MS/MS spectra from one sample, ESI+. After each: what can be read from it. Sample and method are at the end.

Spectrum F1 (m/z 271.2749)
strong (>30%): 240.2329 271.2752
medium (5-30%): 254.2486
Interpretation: Likely formula C16H34N2O ([M+H]+, ion C16H35N2O+). RT 5.8 min.
Chance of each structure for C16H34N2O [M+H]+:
N-[3-(methylamino)propyl]dodecanamide, CCCCCCCCCCCC(=O)NCCCNC (0.08)
N-(3-aminopropyl)-N-methyldodecanamide, CCCCCCCCCCCC(=O)N(C)CCCN (0.06)
none of these (0.86)

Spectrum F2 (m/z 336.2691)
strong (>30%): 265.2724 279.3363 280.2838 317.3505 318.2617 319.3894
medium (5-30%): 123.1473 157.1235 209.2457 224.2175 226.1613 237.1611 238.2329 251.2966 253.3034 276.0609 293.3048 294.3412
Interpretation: Not annotated. RT 12.8 min.

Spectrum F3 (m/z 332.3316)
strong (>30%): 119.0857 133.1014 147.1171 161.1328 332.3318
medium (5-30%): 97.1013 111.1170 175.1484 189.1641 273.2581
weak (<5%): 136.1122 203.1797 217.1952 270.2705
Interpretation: The ion is C23H42N+. RT 6.9 min.

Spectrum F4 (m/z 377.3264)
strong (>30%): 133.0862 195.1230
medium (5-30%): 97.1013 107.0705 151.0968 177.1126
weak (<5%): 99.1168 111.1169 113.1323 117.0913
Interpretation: Likely formula C21H44O5 ([M+H]+, ion C21H45O5+). RT 8.6 min.
Chance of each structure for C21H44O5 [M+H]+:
2-[2-[2-(2-tridecoxyethoxy)ethoxy]ethoxy]ethanol, CCCCCCCCCCCCCOCCOCCOCCOCCO (0.30)
2-[2-[2-[2-(11-methyldodecoxy)ethoxy]ethoxy]ethoxy]ethanol, CC(C)CCCCCCCCCCOCCOCCOCCOCCO (0.06)
none of these (0.64)

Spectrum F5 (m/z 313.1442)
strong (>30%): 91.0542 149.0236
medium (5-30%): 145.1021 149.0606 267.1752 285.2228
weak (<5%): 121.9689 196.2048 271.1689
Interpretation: Likely formula C19H20O4 ([M+H]+, ion C19H21O4+). Class: Benzene and substituted derivatives. RT 5.7 min.

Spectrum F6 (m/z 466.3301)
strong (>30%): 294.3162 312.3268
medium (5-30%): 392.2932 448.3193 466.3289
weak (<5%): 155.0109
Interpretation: Likely formula C23H48NO6P ([M+H]+, ion C23H49NO6P+). Class: Glycerophospholipids. RT 10.5 min.

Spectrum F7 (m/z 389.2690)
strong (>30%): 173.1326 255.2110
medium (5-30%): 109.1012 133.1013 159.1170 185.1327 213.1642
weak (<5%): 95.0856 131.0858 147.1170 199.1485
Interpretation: The ion is C24H37O4+. RT 7.4 min.

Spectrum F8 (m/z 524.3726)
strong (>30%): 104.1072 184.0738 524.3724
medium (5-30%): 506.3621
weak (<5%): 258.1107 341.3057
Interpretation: Level 3: LPC 18:0 | C26H54NO7P | [M+H]+. RT 9.4 min.

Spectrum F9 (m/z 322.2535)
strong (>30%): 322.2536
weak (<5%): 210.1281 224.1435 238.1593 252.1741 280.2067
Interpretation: The ion is C23H32N+. RT 12.5 min.

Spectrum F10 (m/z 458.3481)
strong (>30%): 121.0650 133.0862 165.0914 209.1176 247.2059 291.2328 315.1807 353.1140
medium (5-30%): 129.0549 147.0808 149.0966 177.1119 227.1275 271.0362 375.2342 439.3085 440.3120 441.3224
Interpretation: Likely formula C25H44O6 ([M+NH4]+, ion C25H48NO6+). RT 7.1 min.
Chance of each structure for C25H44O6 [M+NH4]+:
CCCCCCC(C)(C)c1ccc(OCCOCCOCCOCCOCCO)cc1 (0.43)
CCCCCCCCCc1ccc(OCCOCCOCCOCCOCCO)cc1 (0.11)
CCCCCC(C)(CC)c1ccc(OCCOCCOCCOCCOCCO)cc1 (0.04)
CCC(C)CCC(CC)c1ccc(OCCOCCOCCOCCOCCO)cc1 (0.04)
none of these (0.38)

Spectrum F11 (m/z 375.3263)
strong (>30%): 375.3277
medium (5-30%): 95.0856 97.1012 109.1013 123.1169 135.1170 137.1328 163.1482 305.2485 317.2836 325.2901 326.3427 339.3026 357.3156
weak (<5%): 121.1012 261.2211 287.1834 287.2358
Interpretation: The ion is C25H43O2+. RT 11.0 min.

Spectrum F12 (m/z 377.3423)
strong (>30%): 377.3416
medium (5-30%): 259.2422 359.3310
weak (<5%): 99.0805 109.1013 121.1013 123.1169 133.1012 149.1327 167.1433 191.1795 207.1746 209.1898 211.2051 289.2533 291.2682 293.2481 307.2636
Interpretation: Tentative composition C25H45O2+. RT 9.3 min.

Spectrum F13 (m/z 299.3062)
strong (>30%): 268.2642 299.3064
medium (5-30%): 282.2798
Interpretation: Likely formula C18H38N2O ([M+H]+, ion C18H39N2O+). RT 7.3 min.
Chance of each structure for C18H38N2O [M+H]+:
N-[3-(methylamino)propyl]tetradecanamide, CCCCCCCCCCCCCC(=O)NCCCNC (0.44)
none of these (0.56)

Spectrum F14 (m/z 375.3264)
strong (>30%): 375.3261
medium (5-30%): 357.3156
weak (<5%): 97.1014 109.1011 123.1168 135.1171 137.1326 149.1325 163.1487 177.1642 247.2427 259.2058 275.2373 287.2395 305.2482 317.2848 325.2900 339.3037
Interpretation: The ion is C25H43O2+. RT 10.5 min.

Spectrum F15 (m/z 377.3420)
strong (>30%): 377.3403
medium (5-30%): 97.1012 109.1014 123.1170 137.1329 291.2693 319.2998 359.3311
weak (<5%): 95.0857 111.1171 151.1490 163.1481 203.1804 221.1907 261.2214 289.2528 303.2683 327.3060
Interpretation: The ion is C25H45O2+. RT 10.9 min.

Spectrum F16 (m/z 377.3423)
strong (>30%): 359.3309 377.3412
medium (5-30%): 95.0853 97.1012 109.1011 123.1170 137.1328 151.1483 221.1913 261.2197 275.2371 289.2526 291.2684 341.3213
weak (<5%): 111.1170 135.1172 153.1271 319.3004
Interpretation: The ion is C25H45O2+. RT 10.7 min.

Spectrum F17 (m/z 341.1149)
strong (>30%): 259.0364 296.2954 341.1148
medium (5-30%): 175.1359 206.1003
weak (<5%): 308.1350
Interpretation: Likely formula C19H20N2S2 ([M+H]+, ion C19H21N2S2+). RT 9.2 min.
Chance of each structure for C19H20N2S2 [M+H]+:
c1ccc2sc(Sc3ccc(NC4CCCCC4)cc3)nc2c1 (in silico) (0.16)
none of these (0.84)

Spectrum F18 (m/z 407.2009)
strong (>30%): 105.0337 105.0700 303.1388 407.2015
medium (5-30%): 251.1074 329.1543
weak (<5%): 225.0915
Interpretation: Likely formula C29H26O2 ([M+H]+, ion C29H27O2+). RT 6.7 min.

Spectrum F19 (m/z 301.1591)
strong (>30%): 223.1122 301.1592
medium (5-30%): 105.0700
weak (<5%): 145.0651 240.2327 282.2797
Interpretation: Tentative composition C22H21O+. RT 8.7 min.

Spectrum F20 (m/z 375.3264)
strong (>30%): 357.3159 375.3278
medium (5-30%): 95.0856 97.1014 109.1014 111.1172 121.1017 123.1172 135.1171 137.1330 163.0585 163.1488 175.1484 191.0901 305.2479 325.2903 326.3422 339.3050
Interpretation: The ion is C25H43O2+. RT 10.8 min.

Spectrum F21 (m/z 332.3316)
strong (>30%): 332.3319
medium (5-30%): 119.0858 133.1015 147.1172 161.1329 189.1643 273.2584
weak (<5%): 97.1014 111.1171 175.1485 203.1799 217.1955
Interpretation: The ion is C23H42N+. RT 7.1 min.

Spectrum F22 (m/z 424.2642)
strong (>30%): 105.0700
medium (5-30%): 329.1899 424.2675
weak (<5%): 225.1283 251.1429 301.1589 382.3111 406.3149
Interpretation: The ion is C30H34NO+. RT 9.9 min.
Chance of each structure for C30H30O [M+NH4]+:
2,4,5-tris(1-phenylethyl)phenol, CC(c1ccccc1)c1cc(C(C)c2ccccc2)c(C(C)c2ccccc2)cc1O (0.23)
2,3,6-tris(1-phenylethyl)phenol, CC(c1ccccc1)c1ccc(C(C)c2ccccc2)c(C(C)c2ccccc2)c1O (0.14)
2,4,6-tris(1-phenylethyl)phenol, CC(c1ccccc1)c1cc(C(C)c2ccccc2)c(O)c(C(C)c2ccccc2)c1 (0.08)
2,3,5-tris(1-phenylethyl)phenol, CC(c1ccccc1)c1cc(O)c(C(C)c2ccccc2)c(C(C)c2ccccc2)c1 (0.05)
3,4,5-tris(1-phenylethyl)phenol, CC(c1ccccc1)c1cc(O)cc(C(C)c2ccccc2)c1C(C)c1ccccc1 (0.04)
none of these (0.46)

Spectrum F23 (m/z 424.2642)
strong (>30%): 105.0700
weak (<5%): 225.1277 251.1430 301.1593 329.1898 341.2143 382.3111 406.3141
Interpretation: The ion is C30H34NO+. RT 10.2 min.
Chance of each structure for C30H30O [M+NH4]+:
2,4,5-tris(1-phenylethyl)phenol, CC(c1ccccc1)c1cc(C(C)c2ccccc2)c(C(C)c2ccccc2)cc1O (0.23)
2,3,6-tris(1-phenylethyl)phenol, CC(c1ccccc1)c1ccc(C(C)c2ccccc2)c(C(C)c2ccccc2)c1O (0.14)
2,4,6-tris(1-phenylethyl)phenol, CC(c1ccccc1)c1cc(C(C)c2ccccc2)c(O)c(C(C)c2ccccc2)c1 (0.08)
2,3,5-tris(1-phenylethyl)phenol, CC(c1ccccc1)c1cc(O)c(C(C)c2ccccc2)c(C(C)c2ccccc2)c1 (0.05)
3,4,5-tris(1-phenylethyl)phenol, CC(c1ccccc1)c1cc(O)cc(C(C)c2ccccc2)c1C(C)c1ccccc1 (0.04)
none of these (0.46)

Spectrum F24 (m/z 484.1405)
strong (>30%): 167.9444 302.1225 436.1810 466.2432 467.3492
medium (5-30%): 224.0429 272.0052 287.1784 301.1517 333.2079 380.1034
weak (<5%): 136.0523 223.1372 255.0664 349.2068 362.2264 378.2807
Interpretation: Not annotated. RT 6.3 min.

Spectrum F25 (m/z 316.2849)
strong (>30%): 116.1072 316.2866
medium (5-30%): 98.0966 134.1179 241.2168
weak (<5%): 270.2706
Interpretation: Likely formula C18H37NO3 ([M+H]+, ion C18H38NO3+). Class: Fatty Acyls. RT 7.5 min.
Chance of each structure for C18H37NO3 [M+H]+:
N,N-bis(2-hydroxypropyl)dodecanamide, CCCCCCCCCCCC(=O)N(CC(C)O)CC(C)O (0.24)
none of these (0.76)

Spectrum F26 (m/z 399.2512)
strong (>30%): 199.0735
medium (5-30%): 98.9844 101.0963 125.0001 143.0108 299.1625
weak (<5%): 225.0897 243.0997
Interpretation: [M+H]+, C18H39O7P, CCCCOCCOP(=O)(OCCOCCCC)OCCOCCCC, Tri(butoxyethyl)phosphate [level 2]. RT 6.1 min.

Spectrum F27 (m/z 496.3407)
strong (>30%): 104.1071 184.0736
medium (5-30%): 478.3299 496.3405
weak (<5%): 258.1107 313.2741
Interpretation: Lipid: LPC 16:0 (C24H50NO7P, [M+H]+). RT 7.6 min.

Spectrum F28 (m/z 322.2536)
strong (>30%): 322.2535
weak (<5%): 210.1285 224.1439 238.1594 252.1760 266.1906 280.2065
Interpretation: The ion is C23H32N+. RT 12.8 min.

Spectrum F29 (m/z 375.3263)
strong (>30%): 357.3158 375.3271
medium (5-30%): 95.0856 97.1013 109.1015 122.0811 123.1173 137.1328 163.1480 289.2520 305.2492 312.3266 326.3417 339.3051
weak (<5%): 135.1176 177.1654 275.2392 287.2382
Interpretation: The ion is C25H43O2+. RT 10.2 min.

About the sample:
Organism: Homo sapiens
Acquired on: LTQ Orbitrap Velos
Run details: material: cells; strain: HEK293T; treatment: viral protein NSP5 C145A mutant plasmid; time: 48 h
Study: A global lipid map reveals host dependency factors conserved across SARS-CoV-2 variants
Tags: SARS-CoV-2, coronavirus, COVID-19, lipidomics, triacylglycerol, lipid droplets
